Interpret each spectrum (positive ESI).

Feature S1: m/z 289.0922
57.071[34.6] C4H9+; 85.029[15.5] C4H5O2+; 85.066[100.0] C5H9O+; 109.065[14.1] C7H9O+; 127.076[14.3] C7H11O2+; 151.076[29.1] C9H11O2+; 169.086[20.2] C9H13O3+; 179.071[36.7] C10H11O3+;
197.082[20.8] C10H13O4+; 215.092[24.0] C10H15O5+
-> Ion formula probably C12H17O8+. Estimated probability 0.89. tR 781 s.

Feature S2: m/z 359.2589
81.071[37.2] C6H9+; 95.086[44.0] C7H11+; 107.086[30.6] C8H11+; 109.102[48.0] C8H13+; 121.102[39.5] C9H13+; 147.117[31.1] C11H15+; 159.117[48.0] C12H15+; 161.133[38.0] C12H17+;
323.237[30.2] C23H31O+; 341.249[100.0] C23H33O2+
-> Level 3: related to the [M+H-2H2O]+ ion of Muricholic acid, CC(CCC(=O)O)C1CCC2C3C(O)C(O)C4CC(O)CCC4(C)C3CCC12C, with -CH2 (-14.0157 Da). Ion formula C23H35O3+. Treat the relationship as a lead only. tR 786 s.

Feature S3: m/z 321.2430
81.071[9.7] C6H9+; 95.050[100.0] C6H7O+; 95.086[11.7] C7H11+; 107.086[11.6] C8H11+; 109.066[11.9] C7H9O+; 109.102[10.5] C8H13+; 123.117[10.9] C9H15+; 147.117[17.9] C11H15+;
261.103[13.4]; 303.232[11.6]
-> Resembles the [M+H]+ spectrum of FA 18:3 methyl ester (m/z 293.2475); the precursor differs by +CO. Formula C20H32O3, [M+H]+. The formula is firmer than the structure. tR 791 s.

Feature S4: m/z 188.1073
62.061[3.5] C2H8NO+; 81.071[2.7] C6H9+; 106.905[3.1]; 109.102[2.2]; 110.061[23.9] C6H8NO+; 123.117[3.6]; 124.076[12.0] C7H10NO+; 145.102[3.2] C11H13+;
147.931[2.6]; 188.107[100.0] C12H14NO+ precursor
-> Ion formula C12H14NO+; adduct and structure open. Estimated probability 0.95. tR 792 s.

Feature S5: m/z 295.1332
71.086[44.4] C5H11+; 97.102[41.1] C7H13+; 99.081[56.6] C6H11O+; 107.086[33.4] C8H11+; 125.097[55.8] C8H13O+; 151.112[42.8]; 211.076[57.4] C14H11O2+; 237.092[42.7] C16H13O2+;
277.123[100.0] C19H17O2+; 277.217[51.5]
-> Ion formula probably C19H19O3+. Estimated probability 0.78. tR 794 s.

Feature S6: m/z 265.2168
67.055[51.4] C5H7+; 81.071[100.0] C6H9+; 95.086[84.3] C7H11+; 107.086[45.1] C8H11+; 109.102[82.1] C8H13+; 121.102[55.5] C9H13+; 123.081[48.7] C8H11O+; 247.135[45.5];
247.171[63.9]; 265.218[63.3] C17H29O2+ precursor
-> Ion formula C17H29O2+; adduct and structure open. Estimated probability 1.00. tR 799 s.

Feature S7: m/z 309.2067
95.086[40.6] C7H11+; 107.086[43.5] C8H11+; 121.102[40.1] C9H13+; 123.081[72.0] C8H11O+; 131.086[49.5] C10H11+; 137.097[40.7] C9H13O+; 149.097[44.4] C10H13O+; 255.175[38.5] C18H23O+;
273.186[100.0] C18H25O2+; 291.197[49.1] C18H27O3+
-> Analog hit: Dihydroartemisinin | CC1CCC2C(C)C(O)OC3OC4(C)CCC1C32OO4 | [M+H-H2O]+ | delta +42.0470 | +C3H6. Ion formula C18H29O4+. The scaffold is a hypothesis. tR 805 s.

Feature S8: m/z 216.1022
135.117[82.1]; 146.060[88.2] C9H8NO+; 153.128[58.3]; 170.061[51.2] C11H8NO+; 170.097[100.0] C12H12N+; 172.113[95.1] C12H14N+; 173.081[44.8]; 188.108[63.4] C12H14NO+;
198.092[73.3] C13H12NO+; 216.103[49.2] C13H14NO2+ precursor
-> Ion C13H14NO2+, likely [M+H]+ of C13H13NO2; structure open. Estimated probability 0.84. tR 808 s.

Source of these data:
Species: Mus musculus
MS platform: Q-Exactive
Preparation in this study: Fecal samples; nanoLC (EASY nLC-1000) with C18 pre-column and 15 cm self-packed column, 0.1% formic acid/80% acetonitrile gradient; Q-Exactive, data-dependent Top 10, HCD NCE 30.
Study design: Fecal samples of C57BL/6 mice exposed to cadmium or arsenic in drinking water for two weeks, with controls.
Method: nanoLC Q-Exactive positive DDA
Material: feces
Strain: C57BL/6
Medium: drinking water
Time: 2 weeks exposure
Data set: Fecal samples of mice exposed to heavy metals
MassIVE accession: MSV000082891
